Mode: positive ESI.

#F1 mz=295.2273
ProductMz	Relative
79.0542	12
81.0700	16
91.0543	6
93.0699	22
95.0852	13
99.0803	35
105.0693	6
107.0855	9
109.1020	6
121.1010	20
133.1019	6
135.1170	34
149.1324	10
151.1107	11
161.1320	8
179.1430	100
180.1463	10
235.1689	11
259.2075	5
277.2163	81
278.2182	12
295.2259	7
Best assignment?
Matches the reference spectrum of FA 18:3;O: C18H30O3, ion [M+H]+. The places of the oxygens and of any double bond are not determined. Eluted at 4.5 min.
Peak assignments: 79.0542: C6H7+ | 81.0700: C6H9+ | 91.0543: C7H7+ | 93.0699: C7H9+ | 95.0852: C7H11+ | 99.0803: C6H11O+ | 105.0693: C8H9+ | 107.0855: C8H11+ | 109.1020: C8H13+ | 121.1010: C9H13+ | 133.1019: C10H13+ | 135.1170: C10H15+ | 149.1324: C11H17+ | 151.1107: C10H15O+ | 161.1320: C12H17+ | 179.1430: C12H19O+ | 235.1689: C15H23O2+ (C3H8O lost) | 277.2163: C18H29O2+ (H2O lost) | 295.2259: C18H31O3+ precursor

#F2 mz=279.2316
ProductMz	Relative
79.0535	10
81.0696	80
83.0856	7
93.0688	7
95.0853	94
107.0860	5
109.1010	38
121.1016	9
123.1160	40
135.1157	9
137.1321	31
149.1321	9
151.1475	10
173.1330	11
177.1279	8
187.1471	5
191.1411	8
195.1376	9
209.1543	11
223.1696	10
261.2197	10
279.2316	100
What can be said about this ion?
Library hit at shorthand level: FA 18:3 | C18H30O2 | [M+H]+. The chain is known only by its carbons and double bonds. Class: fatty acid. Eluted at 4.4 min.
Peak assignments: 79.0535: C6H7+ | 81.0696: C6H9+ | 83.0856: C6H11+ | 93.0688: C7H9+ | 95.0853: C7H11+ | 107.0860: C8H11+ | 109.1010: C8H13+ | 121.1016: C9H13+ | 123.1160: C9H15+ | 135.1157: C10H15+ | 137.1321: C10H17+ | 149.1321: C11H17+ | 151.1475: C11H19+ | 177.1279: C12H17O+ | 195.1376: C12H19O2+ (C6H12 lost) | 209.1543: C13H21O2+ (C5H10 lost) | 223.1696: C14H23O2+ (C4H8 lost) | 261.2197: C18H29O+ (H2O lost) | 279.2316: C18H31O2+ precursor

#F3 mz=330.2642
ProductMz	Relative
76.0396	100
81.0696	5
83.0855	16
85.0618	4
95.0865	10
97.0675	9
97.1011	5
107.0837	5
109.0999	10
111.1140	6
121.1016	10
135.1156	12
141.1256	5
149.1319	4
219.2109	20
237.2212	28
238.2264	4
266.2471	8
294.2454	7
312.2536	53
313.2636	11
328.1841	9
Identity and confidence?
Level 2: 3-hydroxyhexadecanoyl glycine | C18H35NO4 | [M+H]+ | CCCCCCCCCCCCCC(O)CC(=O)NCC(=O)O Chain isomers are possible. Eluted at 4.5 min.
Peak assignments: 76.0396: C2H6NO2+ | 81.0696: C6H9+ | 83.0855: C6H11+ | 97.1011: C7H13+ | 109.0999: C8H13+ | 121.1016: C9H13+ | 135.1156: C10H15+ | 149.1319: C11H17+ | 219.2109: C16H27+ | 237.2212: C16H29O+ (C2H7NO3 lost) | 266.2471: C17H32NO+ (CH2O2 + H2O lost) | 312.2536: C18H34NO3+ (H2O lost)

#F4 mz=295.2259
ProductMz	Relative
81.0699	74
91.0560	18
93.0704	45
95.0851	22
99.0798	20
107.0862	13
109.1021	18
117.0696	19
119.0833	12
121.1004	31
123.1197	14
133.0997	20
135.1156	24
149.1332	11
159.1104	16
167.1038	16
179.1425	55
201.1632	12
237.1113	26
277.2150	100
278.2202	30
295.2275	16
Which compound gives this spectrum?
The ion is C18H31O3+. Eluted at 4.5 min.
Peak assignments: 81.0699: C6H9+ | 93.0704: C7H9+ | 95.0851: C7H11+ | 99.0798: C6H11O+ | 107.0862: C8H11+ | 117.0696: C9H9+ | 121.1004: C9H13+ | 135.1156: C10H15+ | 149.1332: C11H17+ | 179.1425: C12H19O+ | 201.1632: C15H21+ (C3H10O3 lost) | 277.2150: C18H29O2+ (H2O lost) | 295.2275: C18H31O3+ precursor

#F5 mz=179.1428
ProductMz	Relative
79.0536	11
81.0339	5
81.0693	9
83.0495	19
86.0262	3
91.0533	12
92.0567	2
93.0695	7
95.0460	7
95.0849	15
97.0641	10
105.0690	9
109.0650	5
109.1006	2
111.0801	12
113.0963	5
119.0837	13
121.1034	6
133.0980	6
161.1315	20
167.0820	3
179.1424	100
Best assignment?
The ion is C12H19O+. Possibly formed in the source. Possibly an in-source product of F1. Eluted at 4.5 min.
Peak assignments: 79.0536: C6H7+ | 81.0339: C5H5O+ (C7H14 lost) | 81.0693: C6H9+ (C6H10O lost) | 83.0495: C5H7O+ (C7H12 lost) | 91.0533: C7H7+ (C5H12O lost) | 93.0695: C7H9+ (C5H10O lost) | 95.0849: C7H11+ (C5H8O lost) | 97.0641: C6H9O+ (C6H10 lost) | 105.0690: C8H9+ (C4H10O lost) | 109.0650: C7H9O+ (C5H10 lost) | 109.1006: C8H13+ (C4H6O lost) | 111.0801: C7H11O+ (C5H8 lost) | 113.0963: C7H13O+ (C5H6 lost) | 161.1315: C12H17+ (H2O lost) | 179.1424: C12H19O+ precursor

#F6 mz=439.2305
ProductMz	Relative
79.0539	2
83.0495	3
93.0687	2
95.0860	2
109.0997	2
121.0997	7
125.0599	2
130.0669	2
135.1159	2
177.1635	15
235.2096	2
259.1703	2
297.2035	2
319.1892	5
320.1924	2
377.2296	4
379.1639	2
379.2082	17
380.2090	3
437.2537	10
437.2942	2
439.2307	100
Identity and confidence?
Ion C21H36NaO8+, likely [M+Na]+ of C21H36O8; structure open. Eluted at 4.1 min.
Peak assignments: 79.0539: C6H7+ | 83.0495: C5H7O+ | 93.0687: C7H9+ | 95.0860: C7H11+ | 125.0599: C7H9O2+ | 135.1159: C10H15+ | 177.1635: C13H21+ | 377.2296: C20H34NaO5+ (CH2O3 lost) | 379.2082: C19H32NaO6+ (C2H4O2 lost) | 439.2307: C21H36NaO8+ precursor

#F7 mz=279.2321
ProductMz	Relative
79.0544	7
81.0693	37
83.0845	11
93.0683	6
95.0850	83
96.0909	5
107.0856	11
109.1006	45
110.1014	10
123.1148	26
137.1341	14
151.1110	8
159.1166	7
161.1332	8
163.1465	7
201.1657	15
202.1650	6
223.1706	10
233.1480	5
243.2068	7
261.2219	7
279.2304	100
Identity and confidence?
The ion is C18H31O2+. Class: Fatty Acyls. Possibly formed in the source. Eluted at 4.3 min.
Peak assignments: 79.0544: C6H7+ | 81.0693: C6H9+ | 83.0845: C6H11+ | 95.0850: C7H11+ | 107.0856: C8H11+ | 109.1006: C8H13+ | 151.1110: C10H15O+ | 161.1332: C12H17+ | 261.2219: C18H29O+ (H2O lost) | 279.2304: C18H31O2+ precursor

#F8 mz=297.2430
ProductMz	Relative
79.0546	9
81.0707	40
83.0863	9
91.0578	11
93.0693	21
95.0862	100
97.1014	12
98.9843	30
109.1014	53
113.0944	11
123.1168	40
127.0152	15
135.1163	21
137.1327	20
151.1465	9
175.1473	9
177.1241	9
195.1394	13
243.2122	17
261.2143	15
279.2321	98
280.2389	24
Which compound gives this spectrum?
The ion is C18H33O3+. Eluted at 4.3 min.
Peak assignments: 79.0546: C6H7+ | 81.0707: C6H9+ | 83.0863: C6H11+ | 93.0693: C7H9+ | 95.0862: C7H11+ | 97.1014: C7H13+ | 109.1014: C8H13+ | 123.1168: C9H15+ | 135.1163: C10H15+ | 137.1327: C10H17+ | 279.2321: C18H31O2+ (H2O lost)

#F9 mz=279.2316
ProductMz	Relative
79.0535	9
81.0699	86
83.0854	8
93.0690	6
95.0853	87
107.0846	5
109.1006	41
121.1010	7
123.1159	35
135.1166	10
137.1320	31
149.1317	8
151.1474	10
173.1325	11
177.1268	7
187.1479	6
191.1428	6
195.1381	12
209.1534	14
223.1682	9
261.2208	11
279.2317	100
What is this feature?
Lipid FA 18:3 (C18H30O2, [M+H]+), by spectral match. The chain is known only by its carbons and double bonds. Eluted at 4.4 min.
Peak assignments: 79.0535: C6H7+ | 81.0699: C6H9+ | 83.0854: C6H11+ | 93.0690: C7H9+ | 95.0853: C7H11+ | 107.0846: C8H11+ | 109.1006: C8H13+ | 121.1010: C9H13+ | 123.1159: C9H15+ | 135.1166: C10H15+ | 137.1320: C10H17+ | 149.1317: C11H17+ | 151.1474: C11H19+ | 177.1268: C12H17O+ | 191.1428: C13H19O+ (C5H12O lost) | 195.1381: C12H19O2+ (C6H12 lost) | 209.1534: C13H21O2+ (C5H10 lost) | 223.1682: C14H23O2+ (C4H8 lost) | 261.2208: C18H29O+ (H2O lost) | 279.2317: C18H31O2+ precursor

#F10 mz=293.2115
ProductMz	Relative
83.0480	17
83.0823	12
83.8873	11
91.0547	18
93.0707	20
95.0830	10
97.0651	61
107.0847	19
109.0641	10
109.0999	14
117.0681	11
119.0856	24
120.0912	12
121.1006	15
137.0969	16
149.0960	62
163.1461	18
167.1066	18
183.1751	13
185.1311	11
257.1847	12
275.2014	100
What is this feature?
The ion is C18H29O3+. Eluted at 4.3 min.
Peak assignments: 83.0480: C5H7O+ | 91.0547: C7H7+ | 93.0707: C7H9+ | 97.0651: C6H9O+ | 107.0847: C8H11+ | 109.0641: C7H9O+ | 109.0999: C8H13+ | 119.0856: C9H11+ | 121.1006: C9H13+ | 137.0969: C9H13O+ | 149.0960: C10H13O+ | 167.1066: C10H15O2+ | 183.1751: C12H23O+ | 275.2014: C18H27O2+ (H2O lost)

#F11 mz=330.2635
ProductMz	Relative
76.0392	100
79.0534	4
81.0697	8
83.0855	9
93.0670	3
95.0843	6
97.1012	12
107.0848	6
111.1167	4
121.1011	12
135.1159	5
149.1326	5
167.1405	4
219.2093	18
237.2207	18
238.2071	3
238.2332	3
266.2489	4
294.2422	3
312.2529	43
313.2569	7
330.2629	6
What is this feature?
Putatively 3-hydroxyhexadecanoyl glycine (C18H35NO4, [M+H]+): CCCCCCCCCCCCCC(O)CC(=O)NCC(=O)O Chain isomers are possible. Compound class: Carboxylic acids and derivatives. Eluted at 4.5 min.
Peak assignments: 76.0392: C2H6NO2+ | 79.0534: C6H7+ | 81.0697: C6H9+ | 83.0855: C6H11+ | 95.0843: C7H11+ | 97.1012: C7H13+ | 107.0848: C8H11+ | 111.1167: C8H15+ | 121.1011: C9H13+ | 135.1159: C10H15+ | 149.1326: C11H17+ | 219.2093: C16H27+ | 237.2207: C16H29O+ (C2H7NO3 lost) | 266.2489: C17H32NO+ (CH2O2 + H2O lost) | 294.2422: C18H32NO2+ (2 H2O lost) | 312.2529: C18H34NO3+ (H2O lost) | 330.2629: C18H36NO4+ precursor

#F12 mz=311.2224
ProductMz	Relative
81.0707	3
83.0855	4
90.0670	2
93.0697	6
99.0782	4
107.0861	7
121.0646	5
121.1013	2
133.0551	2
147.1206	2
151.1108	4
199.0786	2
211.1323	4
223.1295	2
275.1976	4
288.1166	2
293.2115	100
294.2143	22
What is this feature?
The ion is C18H31O4+. Eluted at 4.1 min.
Peak assignments: 93.0697: C7H9+ | 107.0861: C8H11+ | 121.0646: C8H9O+ | 151.1108: C10H15O+ | 293.2115: C18H29O3+ (H2O lost)

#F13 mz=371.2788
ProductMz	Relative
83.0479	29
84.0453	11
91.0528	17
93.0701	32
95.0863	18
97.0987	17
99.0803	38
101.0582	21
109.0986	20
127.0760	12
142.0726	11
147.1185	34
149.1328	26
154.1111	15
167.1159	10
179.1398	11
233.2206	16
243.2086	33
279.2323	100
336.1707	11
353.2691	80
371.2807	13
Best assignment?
The ion is C21H39O5+. Eluted at 4.3 min.
Peak assignments: 83.0479: C5H7O+ | 93.0701: C7H9+ | 95.0863: C7H11+ | 99.0803: C6H11O+ | 127.0760: C7H11O2+ | 149.1328: C11H17+ | 243.2086: C18H27+ | 279.2323: C18H31O2+ (C3H8O3 lost) | 353.2691: C21H37O4+ (H2O lost) | 371.2807: C21H39O5+ precursor

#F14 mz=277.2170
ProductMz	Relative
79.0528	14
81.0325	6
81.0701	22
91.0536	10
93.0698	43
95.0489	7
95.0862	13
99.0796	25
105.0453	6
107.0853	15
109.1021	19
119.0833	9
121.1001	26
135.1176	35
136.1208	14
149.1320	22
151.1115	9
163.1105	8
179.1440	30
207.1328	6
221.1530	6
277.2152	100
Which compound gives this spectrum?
The ion is C18H29O2+. Eluted at 4.5 min.
Peak assignments: 81.0325: C5H5O+ | 81.0701: C6H9+ | 91.0536: C7H7+ | 93.0698: C7H9+ | 95.0489: C6H7O+ | 95.0862: C7H11+ | 99.0796: C6H11O+ | 107.0853: C8H11+ | 121.1001: C9H13+ | 135.1176: C10H15+ | 149.1320: C11H17+ | 151.1115: C10H15O+ | 163.1105: C11H15O+ | 221.1530: C14H21O2+ (C4H8 lost) | 277.2152: C18H29O2+ precursor

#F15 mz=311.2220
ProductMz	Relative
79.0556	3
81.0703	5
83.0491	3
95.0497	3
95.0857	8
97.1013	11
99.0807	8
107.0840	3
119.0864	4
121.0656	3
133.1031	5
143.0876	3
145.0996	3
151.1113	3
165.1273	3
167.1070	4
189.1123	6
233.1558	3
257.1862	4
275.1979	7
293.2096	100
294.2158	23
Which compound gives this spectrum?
The ion is C18H31O4+. Eluted at 4.1 min.
Peak assignments: 81.0703: C6H9+ | 95.0857: C7H11+ | 97.1013: C7H13+ | 99.0807: C6H11O+ | 189.1123: C9H17O4+ | 293.2096: C18H29O3+ (H2O lost)

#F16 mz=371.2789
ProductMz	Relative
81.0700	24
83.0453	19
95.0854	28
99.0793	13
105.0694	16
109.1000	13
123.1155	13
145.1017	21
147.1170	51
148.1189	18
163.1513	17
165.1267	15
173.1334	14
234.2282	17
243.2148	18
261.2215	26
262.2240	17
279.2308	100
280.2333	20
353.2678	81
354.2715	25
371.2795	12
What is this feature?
Ion formula probably C21H39O5+. Eluted at 4.3 min.
Peak assignments: 81.0700: C6H9+ | 95.0854: C7H11+ | 99.0793: C6H11O+ | 105.0694: C8H9+ | 109.1000: C8H13+ | 123.1155: C9H15+ | 145.1017: C11H13+ | 147.1170: C11H15+ | 165.1267: C11H17O+ | 261.2215: C18H29O+ | 279.2308: C18H31O2+ (C3H8O3 lost) | 353.2678: C21H37O4+ (H2O lost) | 371.2795: C21H39O5+ precursor

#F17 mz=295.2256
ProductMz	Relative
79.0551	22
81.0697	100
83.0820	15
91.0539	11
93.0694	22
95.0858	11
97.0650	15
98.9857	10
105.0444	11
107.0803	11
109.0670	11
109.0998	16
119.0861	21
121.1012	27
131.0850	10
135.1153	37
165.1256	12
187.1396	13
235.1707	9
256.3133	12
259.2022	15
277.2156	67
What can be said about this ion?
The ion is C18H31O3+. Eluted at 4.5 min.
Peak assignments: 79.0551: C6H7+ | 81.0697: C6H9+ | 91.0539: C7H7+ | 93.0694: C7H9+ | 95.0858: C7H11+ | 97.0650: C6H9O+ | 109.0998: C8H13+ | 119.0861: C9H11+ | 121.1012: C9H13+ | 131.0850: C10H11+ | 277.2156: C18H29O2+ (H2O lost)

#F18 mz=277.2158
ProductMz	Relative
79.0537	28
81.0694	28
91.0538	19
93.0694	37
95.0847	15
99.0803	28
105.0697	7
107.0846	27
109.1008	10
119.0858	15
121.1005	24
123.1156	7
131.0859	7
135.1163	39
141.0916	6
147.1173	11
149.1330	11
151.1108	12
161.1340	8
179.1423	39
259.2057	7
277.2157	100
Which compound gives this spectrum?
The ion is C18H29O2+. Eluted at 4.5 min.
Peak assignments: 79.0537: C6H7+ | 81.0694: C6H9+ | 91.0538: C7H7+ | 93.0694: C7H9+ | 95.0847: C7H11+ | 99.0803: C6H11O+ | 105.0697: C8H9+ | 107.0846: C8H11+ | 109.1008: C8H13+ | 119.0858: C9H11+ | 121.1005: C9H13+ | 123.1156: C9H15+ | 131.0859: C10H11+ | 135.1163: C10H15+ | 141.0916: C8H13O2+ | 147.1173: C11H15+ | 149.1330: C11H17+ | 151.1108: C10H15O+ | 179.1423: C12H19O+ (C6H10O lost) | 259.2057: C18H27O+ (H2O lost) | 277.2157: C18H29O2+ precursor

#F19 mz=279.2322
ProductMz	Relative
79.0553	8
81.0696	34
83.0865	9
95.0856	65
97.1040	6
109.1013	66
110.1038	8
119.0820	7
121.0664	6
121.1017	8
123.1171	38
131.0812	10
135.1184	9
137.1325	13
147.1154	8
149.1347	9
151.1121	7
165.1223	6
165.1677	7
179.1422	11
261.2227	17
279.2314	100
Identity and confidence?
The ion is C18H31O2+. Class: Fatty Acyls. Possibly formed in the source. Eluted at 4.3 min.
Peak assignments: 81.0696: C6H9+ | 95.0856: C7H11+ | 109.1013: C8H13+ | 121.1017: C9H13+ | 123.1171: C9H15+ | 137.1325: C10H17+ | 147.1154: C11H15+ | 151.1121: C10H15O+ | 179.1422: C12H19O+ | 279.2314: C18H31O2+ precursor

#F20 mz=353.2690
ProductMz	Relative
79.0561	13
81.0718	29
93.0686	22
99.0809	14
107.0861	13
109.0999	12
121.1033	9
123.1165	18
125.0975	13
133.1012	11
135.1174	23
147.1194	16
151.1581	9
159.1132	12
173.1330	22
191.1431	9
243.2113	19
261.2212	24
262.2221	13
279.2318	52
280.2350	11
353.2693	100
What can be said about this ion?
The ion is C21H37O4+. Eluted at 4.3 min.
Peak assignments: 93.0686: C7H9+ | 99.0809: C6H11O+ | 107.0861: C8H11+ | 109.0999: C8H13+ | 123.1165: C9H15+ | 133.1012: C10H13+ | 135.1174: C10H15+ | 173.1330: C13H17+ | 191.1431: C13H19O+ | 243.2113: C18H27+ | 261.2212: C18H29O+ (C3H8O3 lost) | 279.2318: C18H31O2+ (C3H6O2 lost) | 353.2693: C21H37O4+ precursor

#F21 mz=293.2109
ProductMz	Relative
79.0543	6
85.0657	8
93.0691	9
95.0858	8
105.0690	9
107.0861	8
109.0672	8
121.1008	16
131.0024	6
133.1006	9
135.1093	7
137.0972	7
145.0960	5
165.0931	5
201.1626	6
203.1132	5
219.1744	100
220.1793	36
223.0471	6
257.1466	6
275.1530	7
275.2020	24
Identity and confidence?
The ion is C18H29O3+. Eluted at 4.2 min.
Peak assignments: 79.0543: C6H7+ | 85.0657: C5H9O+ | 93.0691: C7H9+ | 95.0858: C7H11+ | 105.0690: C8H9+ | 107.0861: C8H11+ | 121.1008: C9H13+ | 133.1006: C10H13+ | 201.1626: C15H21+ (C3H8O3 lost) | 219.1744: C15H23O+ (C3H6O2 lost)

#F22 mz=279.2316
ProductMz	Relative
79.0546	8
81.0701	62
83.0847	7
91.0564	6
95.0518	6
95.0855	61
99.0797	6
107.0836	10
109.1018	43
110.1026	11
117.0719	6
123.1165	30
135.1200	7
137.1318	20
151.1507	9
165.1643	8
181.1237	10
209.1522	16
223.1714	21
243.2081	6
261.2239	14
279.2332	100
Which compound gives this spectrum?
The ion is C18H31O2+. Possibly formed in the source. Eluted at 4.3 min.
Peak assignments: 79.0546: C6H7+ | 81.0701: C6H9+ | 83.0847: C6H11+ | 95.0855: C7H11+ | 99.0797: C6H11O+ | 109.1018: C8H13+ | 123.1165: C9H15+ | 137.1318: C10H17+ | 165.1643: C12H21+ | 209.1522: C13H21O2+ (C5H10 lost) | 279.2332: C18H31O2+ precursor

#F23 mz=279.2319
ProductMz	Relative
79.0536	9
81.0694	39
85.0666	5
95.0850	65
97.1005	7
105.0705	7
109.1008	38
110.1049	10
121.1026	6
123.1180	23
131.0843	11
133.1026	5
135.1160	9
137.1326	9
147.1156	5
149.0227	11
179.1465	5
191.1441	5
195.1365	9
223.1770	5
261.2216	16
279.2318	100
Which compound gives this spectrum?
The ion is C18H31O2+. Class: Fatty Acyls. Eluted at 4.2 min.
Peak assignments: 79.0536: C6H7+ | 81.0694: C6H9+ | 95.0850: C7H11+ | 97.1005: C7H13+ | 105.0705: C8H9+ | 109.1008: C8H13+ | 131.0843: C10H11+ | 135.1160: C10H15+ | 137.1326: C10H17+ | 147.1156: C11H15+ | 195.1365: C12H19O2+ (C6H12 lost) | 261.2216: C18H29O+ (H2O lost)

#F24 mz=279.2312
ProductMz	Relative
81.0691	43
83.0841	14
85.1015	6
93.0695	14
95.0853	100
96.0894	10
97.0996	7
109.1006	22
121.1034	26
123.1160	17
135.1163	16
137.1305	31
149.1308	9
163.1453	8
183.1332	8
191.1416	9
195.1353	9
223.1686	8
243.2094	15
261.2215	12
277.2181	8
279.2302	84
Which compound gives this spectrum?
The ion is C18H31O2+. Class: Fatty Acyls. Eluted at 4.2 min.
Peak assignments: 81.0691: C6H9+ | 85.1015: C6H13+ | 93.0695: C7H9+ | 95.0853: C7H11+ | 109.1006: C8H13+ | 123.1160: C9H15+ | 135.1163: C10H15+ | 191.1416: C13H19O+ (C5H12O lost) | 223.1686: C14H23O2+ (C4H8 lost) | 243.2094: C18H27+ (2 H2O lost) | 261.2215: C18H29O+ (H2O lost) | 279.2302: C18H31O2+ precursor

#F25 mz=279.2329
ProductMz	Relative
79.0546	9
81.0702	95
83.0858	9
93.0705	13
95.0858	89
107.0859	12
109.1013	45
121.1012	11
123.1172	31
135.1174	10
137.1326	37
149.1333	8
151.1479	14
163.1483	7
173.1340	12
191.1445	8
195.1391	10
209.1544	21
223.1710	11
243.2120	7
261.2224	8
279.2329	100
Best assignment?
FA 18:3, C18H30O2, [M+H]+ (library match). The chain is known only by its carbons and double bonds. Eluted at 4.4 min.
Peak assignments: 79.0546: C6H7+ | 81.0702: C6H9+ | 83.0858: C6H11+ | 93.0705: C7H9+ | 95.0858: C7H11+ | 107.0859: C8H11+ | 109.1013: C8H13+ | 121.1012: C9H13+ | 123.1172: C9H15+ | 135.1174: C10H15+ | 137.1326: C10H17+ | 149.1333: C11H17+ | 151.1479: C11H19+ | 163.1483: C12H19+ | 209.1544: C13H21O2+ (C5H10 lost) | 261.2224: C18H29O+ (H2O lost) | 279.2329: C18H31O2+ precursor

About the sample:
Organism or sample type: Homo sapiens
Mass spectrometer: maXis
This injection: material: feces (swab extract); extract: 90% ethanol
Data set: AMG 500 09202016
Repository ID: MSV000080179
